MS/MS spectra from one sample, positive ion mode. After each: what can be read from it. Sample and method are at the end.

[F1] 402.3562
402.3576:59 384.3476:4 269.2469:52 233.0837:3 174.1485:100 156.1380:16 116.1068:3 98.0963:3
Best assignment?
C23H48NO4+; most likely C23H47NO4 as [M+H]+. No structure assigned. Estimated probability 0.98. Retention time: 1634 s.
Fragment ions: 402.3576 = precursor | 269.2469 = C17H33O2+ | 174.1485 = C9H20NO2+ | 156.1380 = C9H18NO+

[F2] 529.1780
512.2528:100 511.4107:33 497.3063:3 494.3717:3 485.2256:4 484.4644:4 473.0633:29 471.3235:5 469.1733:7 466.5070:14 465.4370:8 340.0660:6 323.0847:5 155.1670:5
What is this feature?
No confident match or formula. Retention time: 1526 s.

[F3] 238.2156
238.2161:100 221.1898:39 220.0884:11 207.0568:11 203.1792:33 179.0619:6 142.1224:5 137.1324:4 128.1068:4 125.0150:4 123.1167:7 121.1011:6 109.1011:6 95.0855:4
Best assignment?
Ion formula C15H28NO+; adduct and structure open. Estimated probability 0.99. Retention time: 1240 s.
Fragment ions: 238.2161 = precursor | 221.1898 = C15H25O+ loss of NH3 | 203.1792 = C15H23+ loss of H2O + NH3 | 142.1224 = C8H16NO+ loss of C7H12 | 137.1324 = C10H17+ | 128.1068 = C7H14NO+ | 123.1167 = C9H15+ | 121.1011 = C9H13+ | 109.1011 = C8H13+ | 95.0855 = C7H11+

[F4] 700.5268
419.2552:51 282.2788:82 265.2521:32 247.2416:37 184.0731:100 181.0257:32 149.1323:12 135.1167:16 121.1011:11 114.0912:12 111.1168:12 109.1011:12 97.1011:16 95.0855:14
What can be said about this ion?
Formula only (level 4): ion C39H75NO7P+; adduct uncertain. Retention time: 1457 s.
Fragment ions: 419.2552 = C21H40O6P+ | 282.2788 = C18H36NO+ | 265.2521 = C18H33O+ | 247.2416 = C18H31+ | 184.0731 = C5H15NO4P+ | 181.0257 = C5H10O5P+ | 149.1323 = C11H17+ | 135.1167 = C10H15+ | 121.1011 = C9H13+ | 114.0912 = C6H12NO+ | 111.1168 = C8H15+ | 109.1011 = C8H13+ | 97.1011 = C7H13+ | 95.0855 = C7H11+

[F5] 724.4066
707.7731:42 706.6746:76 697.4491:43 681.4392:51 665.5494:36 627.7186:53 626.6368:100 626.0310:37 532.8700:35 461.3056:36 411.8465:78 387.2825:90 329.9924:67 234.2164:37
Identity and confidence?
Unknown. Retention time: 1341 s.

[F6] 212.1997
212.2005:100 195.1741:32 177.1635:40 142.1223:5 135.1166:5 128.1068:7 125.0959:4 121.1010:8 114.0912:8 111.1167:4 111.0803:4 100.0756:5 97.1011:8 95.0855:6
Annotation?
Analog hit: delta-Tridecalactone | CCCCCCCCC1CCCC(=O)O1 | [M+H]+ | delta -0.9840 | +HN -O. Likely C13H25NO, observed as [M+H]+. Suggests O replaced by NH (such as acid to amide). The link is tentative. Retention time: 1248 s.
Fragment ions: 212.2005 = precursor | 195.1741 = C13H23O+ loss of NH3 | 177.1635 = C13H21+ loss of H2O + NH3 | 142.1223 = C8H16NO+ loss of C5H10 | 135.1166 = C10H15+ loss of C3H11NO | 128.1068 = C7H14NO+ loss of C6H12 | 125.0959 = C8H13O+ loss of C5H13N | 114.0912 = C6H12NO+ loss of C7H14 | 111.1167 = C8H15+ | 100.0756 = C5H10NO+ | 97.1011 = C7H13+ | 95.0855 = C7H11+

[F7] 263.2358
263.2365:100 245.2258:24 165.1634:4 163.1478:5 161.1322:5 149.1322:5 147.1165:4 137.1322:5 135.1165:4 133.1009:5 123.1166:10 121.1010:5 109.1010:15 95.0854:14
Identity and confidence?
Ion formula C18H31O+; adduct and structure open. Likely class: Fatty Acyls. Estimated probability 1.00. Retention time: 1472 s.
Fragment ions: 263.2365 = precursor | 245.2258 = C18H29+ loss of H2O | 165.1634 = C12H21+ loss of C6H10O | 163.1478 = C12H19+ | 161.1322 = C12H17+ | 149.1322 = C11H17+ | 147.1165 = C11H15+ | 137.1322 = C10H17+ | 135.1165 = C10H15+ | 133.1009 = C10H13+ | 123.1166 = C9H15+ | 121.1010 = C9H13+ | 109.1010 = C8H13+ | 95.0854 = C7H11+

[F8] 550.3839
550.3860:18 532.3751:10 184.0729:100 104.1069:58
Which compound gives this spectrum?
Level 3: LPC 20:1 | C28H56NO7P | [M+H]+. Retention time: 1396 s.
Fragment ions: 550.3860 = precursor | 532.3751 = C28H55NO6P+ loss of H2O | 184.0729 = C5H15NO4P+ | 104.1069 = C5H14NO+

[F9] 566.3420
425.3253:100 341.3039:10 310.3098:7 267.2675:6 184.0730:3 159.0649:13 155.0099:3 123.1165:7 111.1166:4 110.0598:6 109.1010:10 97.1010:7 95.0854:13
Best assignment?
Ion formula C27H53NO9P+; adduct and structure open. Likely class: Glycerophospholipids. Estimated probability 1.00. Retention time: 1383 s.
Fragment ions: 425.3253 = C25H45O5+ | 341.3039 = C21H41O3+ | 310.3098 = C20H40NO+ | 267.2675 = C18H35O+ | 159.0649 = C7H11O4+ | 123.1165 = C9H15+ | 111.1166 = C8H15+ | 110.0598 = C6H8NO+ | 109.1010 = C8H13+ | 97.1010 = C7H13+ | 95.0854 = C7H11+

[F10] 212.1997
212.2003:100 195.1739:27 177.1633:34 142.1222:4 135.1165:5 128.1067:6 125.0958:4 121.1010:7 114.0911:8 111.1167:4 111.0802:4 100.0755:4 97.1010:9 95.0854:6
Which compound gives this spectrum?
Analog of delta-Tridecalactone (CCCCCCCCC1CCCC(=O)O1); mass difference -0.9840, +HN -O. Formula C13H25NO, [M+H]+. Likely change: O replaced by NH (such as acid to amide). The formula is firmer than the structure. Retention time: 1435 s.
Fragment ions: 212.2003 = precursor | 195.1739 = C13H23O+ loss of NH3 | 177.1633 = C13H21+ loss of H2O + NH3 | 142.1222 = C8H16NO+ loss of C5H10 | 135.1165 = C10H15+ loss of C3H11NO | 128.1067 = C7H14NO+ loss of C6H12 | 125.0958 = C8H13O+ loss of C5H13N | 114.0911 = C6H12NO+ loss of C7H14 | 111.1167 = C8H15+ | 100.0755 = C5H10NO+ | 97.1010 = C7H13+ | 95.0854 = C7H11+

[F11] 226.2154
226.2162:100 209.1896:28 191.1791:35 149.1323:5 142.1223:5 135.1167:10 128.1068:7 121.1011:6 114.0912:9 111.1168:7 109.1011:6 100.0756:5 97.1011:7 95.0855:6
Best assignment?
Ion formula C14H28NO+; adduct and structure open. Likely class: Fatty Acyls. Estimated probability 0.92. Retention time: 1433 s.
Fragment ions: 226.2162 = precursor | 209.1896 = C14H25O+ loss of NH3 | 191.1791 = C14H23+ loss of H2O + NH3 | 149.1323 = C11H17+ loss of C3H11NO | 142.1223 = C8H16NO+ loss of C6H12 | 128.1068 = C7H14NO+ loss of C7H14 | 121.1011 = C9H13+ | 114.0912 = C6H12NO+ | 111.1168 = C8H15+ | 109.1011 = C8H13+ | 100.0756 = C5H10NO+ | 97.1011 = C7H13+ | 95.0855 = C7H11+

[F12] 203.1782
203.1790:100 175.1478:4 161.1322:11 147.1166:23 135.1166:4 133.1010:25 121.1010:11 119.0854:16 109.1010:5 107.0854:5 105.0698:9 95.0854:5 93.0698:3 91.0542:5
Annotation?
Ion formula C15H23+; adduct and structure open. Estimated probability 1.00. Retention time: 1242 s.
Fragment ions: 203.1790 = precursor | 175.1478 = C13H19+ loss of C2H4 | 161.1322 = C12H17+ loss of C3H6 | 147.1166 = C11H15+ loss of C4H8 | 135.1166 = C10H15+ loss of C5H8 | 133.1010 = C10H13+ loss of C5H10 | 121.1010 = C9H13+ loss of C6H10 | 119.0854 = C9H11+ loss of C6H12 | 109.1010 = C8H13+ loss of C7H10 | 107.0854 = C8H11+ loss of C7H12 | 105.0698 = C8H9+ loss of C7H14 | 95.0854 = C7H11+ | 93.0698 = C7H9+ | 91.0542 = C7H7+

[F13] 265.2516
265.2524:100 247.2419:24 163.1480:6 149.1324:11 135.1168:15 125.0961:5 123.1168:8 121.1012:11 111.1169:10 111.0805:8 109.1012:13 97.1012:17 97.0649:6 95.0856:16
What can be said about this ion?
Ion formula C18H33O+; adduct and structure open. Estimated probability 1.00. Retention time: 1423 s.
Fragment ions: 265.2524 = precursor | 247.2419 = C18H31+ loss of H2O | 163.1480 = C12H19+ | 149.1324 = C11H17+ | 135.1168 = C10H15+ | 125.0961 = C8H13O+ | 123.1168 = C9H15+ | 121.1012 = C9H13+ | 111.1169 = C8H15+ | 111.0805 = C7H11O+ | 109.1012 = C8H13+ | 97.1012 = C7H13+ | 97.0649 = C6H9O+ | 95.0856 = C7H11+

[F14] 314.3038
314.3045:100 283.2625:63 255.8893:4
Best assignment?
Ion formula C19H40NO2+; adduct and structure open. Estimated probability 1.00. Retention time: 1400 s.
Fragment ions: 314.3045 = precursor | 283.2625 = C18H35O2+ loss of CH5N

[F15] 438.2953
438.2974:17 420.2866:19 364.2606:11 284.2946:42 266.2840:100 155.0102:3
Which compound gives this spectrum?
[M+H]+ of LPE O-16:1, C21H44NO6P; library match, given at the level the spectrum supports. Compound class: ether lysophosphatidylethanolamine. Retention time: 1238 s.
Fragment ions: 438.2974 = precursor | 420.2866 = C21H43NO5P+ loss of H2O | 364.2606 = C18H39NO4P+ loss of C3H6O2 | 284.2946 = C18H38NO+ | 266.2840 = C18H36N+ | 155.0102 = C3H8O5P+

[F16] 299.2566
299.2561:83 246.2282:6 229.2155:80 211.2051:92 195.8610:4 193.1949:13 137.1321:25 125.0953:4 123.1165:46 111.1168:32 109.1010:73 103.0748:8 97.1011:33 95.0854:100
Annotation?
Ion formula C18H35O3+; adduct and structure open. Estimated probability 1.00. Retention time: 1467 s.
Fragment ions: 299.2561 = precursor | 229.2155 = C14H29O2+ loss of C4H6O | 211.2051 = C14H27O+ loss of C4H8O2 | 193.1949 = C14H25+ | 137.1321 = C10H17+ | 125.0953 = C8H13O+ | 123.1165 = C9H15+ | 111.1168 = C8H15+ | 109.1010 = C8H13+ | 103.0748 = C5H11O2+ | 97.1011 = C7H13+ | 95.0854 = C7H11+

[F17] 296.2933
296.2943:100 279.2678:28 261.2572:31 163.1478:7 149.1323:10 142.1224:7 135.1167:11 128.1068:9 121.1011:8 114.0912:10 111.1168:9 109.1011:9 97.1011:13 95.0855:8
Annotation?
Ion formula C19H38NO+; adduct and structure open. Estimated probability 1.00. Retention time: 1576 s.
Fragment ions: 296.2943 = precursor | 279.2678 = C19H35O+ loss of NH3 | 261.2572 = C19H33+ loss of H2O + NH3 | 149.1323 = C11H17+ | 142.1224 = C8H16NO+ | 135.1167 = C10H15+ | 128.1068 = C7H14NO+ | 121.1011 = C9H13+ | 114.0912 = C6H12NO+ | 111.1168 = C8H15+ | 109.1011 = C8H13+ | 97.1011 = C7H13+ | 95.0855 = C7H11+

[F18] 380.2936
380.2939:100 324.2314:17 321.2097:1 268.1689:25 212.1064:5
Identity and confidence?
C26H38NO+; most likely C26H37NO as [M+H]+. No structure assigned. Estimated probability 0.92. Retention time: 1564 s.
Candidates for C26H37NO [M+H]+, with the chance of each: 2-phenyl-N-(2,4,6-tritert-butylphenyl)acetamide, CC(C)(C)c1cc(C(C)(C)C)c(NC(=O)Cc2ccccc2)c(C(C)(C)C)c1: 0.22 | Cc1ccc(C(=O)Nc2c(C(C)(C)C)cc(C(C)(C)C)cc2C(C)(C)C)cc1 (in silico): 0.04 | not listed: 0.74
Fragment ions: 380.2939 = precursor | 324.2314 = C22H30NO+ loss of C4H8 | 268.1689 = C18H22NO+ | 212.1064 = C14H14NO+

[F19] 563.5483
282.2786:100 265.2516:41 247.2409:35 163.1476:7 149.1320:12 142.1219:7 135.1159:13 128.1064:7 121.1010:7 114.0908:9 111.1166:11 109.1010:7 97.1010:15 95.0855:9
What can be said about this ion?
Ion formula C36H71N2O2+; adduct and structure open. Likely class: Fatty Acyls. Estimated probability 1.00. Retention time: 1427 s.
Fragment ions: 282.2786 = C18H36NO+ | 265.2516 = C18H33O+ | 247.2409 = C18H31+ | 163.1476 = C12H19+ | 149.1320 = C11H17+ | 142.1219 = C8H16NO+ | 135.1159 = C10H15+ | 128.1064 = C7H14NO+ | 121.1010 = C9H13+ | 114.0908 = C6H12NO+ | 111.1166 = C8H15+ | 109.1010 = C8H13+ | 97.1010 = C7H13+ | 95.0855 = C7H11+

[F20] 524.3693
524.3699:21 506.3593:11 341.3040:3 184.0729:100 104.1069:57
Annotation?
LPC 18:0, C26H54NO7P, [M+H]+; lysophosphatidylcholine by its class-specific fragments. Retention time: 1359 s.
Fragment ions: 524.3699 = precursor | 506.3593 = C26H53NO6P+ loss of H2O | 184.0729 = C5H15NO4P+ | 104.1069 = C5H14NO+

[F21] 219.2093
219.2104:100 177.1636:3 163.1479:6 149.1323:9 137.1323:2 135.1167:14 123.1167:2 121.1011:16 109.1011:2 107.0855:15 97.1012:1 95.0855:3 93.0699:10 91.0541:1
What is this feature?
Ion formula C16H27+; adduct and structure open. Estimated probability 1.00. Retention time: 1251 s.
Fragment ions: 219.2104 = precursor | 177.1636 = C13H21+ loss of C3H6 | 163.1479 = C12H19+ loss of C4H8 | 149.1323 = C11H17+ loss of C5H10 | 137.1323 = C10H17+ loss of C6H10 | 135.1167 = C10H15+ loss of C6H12 | 123.1167 = C9H15+ loss of C7H12 | 121.1011 = C9H13+ loss of C7H14 | 109.1011 = C8H13+ | 107.0855 = C8H11+ | 95.0855 = C7H11+ | 93.0699 = C7H9+ | 91.0541 = C7H7+

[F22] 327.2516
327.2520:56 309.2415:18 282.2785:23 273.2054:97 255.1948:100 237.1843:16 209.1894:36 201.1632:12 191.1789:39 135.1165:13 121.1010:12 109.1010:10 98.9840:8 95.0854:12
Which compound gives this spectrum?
C19H35O4+; most likely C19H34O4 as [M+H]+. No structure assigned. Estimated probability 0.77. Retention time: 1361 s.
Candidates for C19H34O4 [M+H]+, with the chance of each: 1,6-dioxacyclohenicosane-7,21-dione, O=C1CCCCCCCCCCCCCC(=O)OCCCCO1: 0.48 | not listed: 0.52
Fragment ions: 327.2520 = precursor | 309.2415 = C19H33O3+ loss of H2O | 273.2054 = C15H29O4+ loss of C4H6 | 255.1948 = C15H27O3+ loss of C4H8O | 237.1843 = C15H25O2+ loss of C4H10O2 | 209.1894 = C14H25O+ | 191.1789 = C14H23+ | 135.1165 = C10H15+ | 121.1010 = C9H13+ | 109.1010 = C8H13+ | 95.0854 = C7H11+

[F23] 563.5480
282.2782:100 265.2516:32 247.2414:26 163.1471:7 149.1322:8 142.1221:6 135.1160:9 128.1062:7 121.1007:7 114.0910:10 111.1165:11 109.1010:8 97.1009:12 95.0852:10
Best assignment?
Ion formula C36H71N2O2+; adduct and structure open. Likely class: Fatty Acyls. Estimated probability 1.00. Retention time: 1490 s.
Fragment ions: 282.2782 = C18H36NO+ | 265.2516 = C18H33O+ | 247.2414 = C18H31+ | 163.1471 = C12H19+ | 149.1322 = C11H17+ | 142.1221 = C8H16NO+ | 135.1160 = C10H15+ | 128.1062 = C7H14NO+ | 121.1007 = C9H13+ | 114.0910 = C6H12NO+ | 111.1165 = C8H15+ | 109.1010 = C8H13+ | 97.1009 = C7H13+ | 95.0852 = C7H11+

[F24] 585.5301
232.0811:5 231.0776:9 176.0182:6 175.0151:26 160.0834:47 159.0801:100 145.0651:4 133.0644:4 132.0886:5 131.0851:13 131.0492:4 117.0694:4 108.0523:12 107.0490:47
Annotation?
Ion formula C36H70N2NaO2+; adduct and structure open. Another ion of the same compound would help confirm this. Estimated probability 0.98. Retention time: 1428 s.
Fragment ions: 159.0801 = C11H11O+ | 131.0851 = C10H11+ | 117.0694 = C9H9+ | 107.0490 = C7H7O+

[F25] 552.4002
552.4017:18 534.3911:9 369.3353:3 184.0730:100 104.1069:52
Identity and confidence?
LPC 20:0, C28H58NO7P, [M+H]+; lysophosphatidylcholine by its class-specific fragments. Retention time: 1667 s.
Fragment ions: 552.4017 = precursor | 534.3911 = C28H57NO6P+ loss of H2O | 184.0730 = C5H15NO4P+ | 104.1069 = C5H14NO+

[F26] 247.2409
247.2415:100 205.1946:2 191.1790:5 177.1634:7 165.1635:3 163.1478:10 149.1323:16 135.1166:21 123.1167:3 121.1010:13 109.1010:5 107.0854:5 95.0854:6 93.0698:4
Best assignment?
Ion formula C18H31+; adduct and structure open. Estimated probability 1.00. Retention time: 1492 s.
Fragment ions: 247.2415 = precursor | 205.1946 = C15H25+ loss of C3H6 | 191.1790 = C14H23+ loss of C4H8 | 177.1634 = C13H21+ loss of C5H10 | 165.1635 = C12H21+ loss of C6H10 | 163.1478 = C12H19+ loss of C6H12 | 149.1323 = C11H17+ loss of C7H14 | 135.1166 = C10H15+ | 123.1167 = C9H15+ | 121.1010 = C9H13+ | 109.1010 = C8H13+ | 107.0854 = C8H11+ | 95.0854 = C7H11+ | 93.0698 = C7H9+

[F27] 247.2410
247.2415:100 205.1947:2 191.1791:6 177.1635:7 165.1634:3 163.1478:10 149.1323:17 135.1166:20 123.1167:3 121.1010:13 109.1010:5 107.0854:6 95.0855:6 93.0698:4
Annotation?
Ion formula C18H31+; adduct and structure open. Estimated probability 1.00. Retention time: 1427 s.
Fragment ions: 247.2415 = precursor | 205.1947 = C15H25+ loss of C3H6 | 191.1791 = C14H23+ loss of C4H8 | 177.1635 = C13H21+ loss of C5H10 | 165.1634 = C12H21+ loss of C6H10 | 163.1478 = C12H19+ loss of C6H12 | 149.1323 = C11H17+ loss of C7H14 | 135.1166 = C10H15+ | 123.1167 = C9H15+ | 121.1010 = C9H13+ | 109.1010 = C8H13+ | 107.0854 = C8H11+ | 95.0855 = C7H11+ | 93.0698 = C7H9+

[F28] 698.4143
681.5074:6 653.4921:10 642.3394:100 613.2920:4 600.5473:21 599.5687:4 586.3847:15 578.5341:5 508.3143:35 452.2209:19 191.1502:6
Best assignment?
No annotation. Retention time: 1665 s.

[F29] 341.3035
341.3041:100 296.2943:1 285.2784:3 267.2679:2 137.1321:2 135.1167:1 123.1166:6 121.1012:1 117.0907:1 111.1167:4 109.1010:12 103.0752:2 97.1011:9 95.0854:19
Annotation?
Ion formula C21H41O3+; adduct and structure open. Likely class: Glycerolipids. Estimated probability 1.00. Retention time: 1414 s.
Fragment ions: 341.3041 = precursor | 285.2784 = C18H37O2+ loss of C3H4O | 267.2679 = C18H35O+ loss of C3H6O2 | 137.1321 = C10H17+ | 135.1167 = C10H15+ | 123.1166 = C9H15+ | 121.1012 = C9H13+ | 117.0907 = C6H13O2+ | 111.1167 = C8H15+ | 109.1010 = C8H13+ | 103.0752 = C5H11O2+ | 97.1011 = C7H13+ | 95.0854 = C7H11+

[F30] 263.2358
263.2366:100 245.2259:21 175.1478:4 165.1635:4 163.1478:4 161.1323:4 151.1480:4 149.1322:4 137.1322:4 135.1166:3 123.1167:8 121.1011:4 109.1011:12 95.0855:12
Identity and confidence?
Ion formula C18H31O+; adduct and structure open. Likely class: Fatty Acyls. Estimated probability 1.00. Retention time: 1297 s.
Fragment ions: 263.2366 = precursor | 245.2259 = C18H29+ loss of H2O | 175.1478 = C13H19+ loss of C5H12O | 165.1635 = C12H21+ loss of C6H10O | 163.1478 = C12H19+ | 161.1323 = C12H17+ | 151.1480 = C11H19+ | 149.1322 = C11H17+ | 137.1322 = C10H17+ | 135.1166 = C10H15+ | 123.1167 = C9H15+ | 121.1011 = C9H13+ | 109.1011 = C8H13+ | 95.0855 = C7H11+

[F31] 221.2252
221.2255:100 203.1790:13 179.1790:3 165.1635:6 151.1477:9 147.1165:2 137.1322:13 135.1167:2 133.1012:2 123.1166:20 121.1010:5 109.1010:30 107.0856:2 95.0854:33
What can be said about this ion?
Ion formula C16H29+; adduct and structure open. Estimated probability 0.99. Retention time: 1255 s.
Fragment ions: 221.2255 = precursor | 179.1790 = C13H23+ loss of C3H6 | 165.1635 = C12H21+ loss of C4H8 | 151.1477 = C11H19+ loss of C5H10 | 137.1322 = C10H17+ loss of C6H12 | 135.1167 = C10H15+ loss of C6H14 | 123.1166 = C9H15+ loss of C7H14 | 121.1010 = C9H13+ | 109.1010 = C8H13+ | 107.0856 = C8H11+ | 95.0854 = C7H11+

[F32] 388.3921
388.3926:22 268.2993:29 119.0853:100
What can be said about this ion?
Ion formula C27H50N+; adduct and structure open. Likely class: Benzene and substituted derivatives. Estimated probability 1.00. Retention time: 1310 s.
Fragment ions: 388.3926 = precursor | 268.2993 = C18H38N+ | 119.0853 = C9H11+

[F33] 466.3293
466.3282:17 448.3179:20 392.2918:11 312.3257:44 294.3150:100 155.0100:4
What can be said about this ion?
C23H49NO6P+; most likely C23H48NO6P as [M+H]+. No structure assigned. Likely class: Glycerophospholipids. Estimated probability 0.98. Retention time: 1518 s.
Fragment ions: 466.3282 = precursor | 448.3179 = C23H47NO5P+ loss of H2O | 392.2918 = C20H43NO4P+ loss of C3H6O2 | 312.3257 = C20H42NO+ | 294.3150 = C20H40N+ | 155.0100 = C3H8O5P+

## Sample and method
Sample origin: Mus musculus
Mass spectrometer: LTQ Orbitrap Velos
Sample metadata: method: LC-MS/MS lipidomics, positive mode, C18 150 mm; material: brain cortex; time: 1 days; treatment: mock (PBS); extract: MPLEx chloroform/methanol, lipid phase; strain: C57BL/6J
Project: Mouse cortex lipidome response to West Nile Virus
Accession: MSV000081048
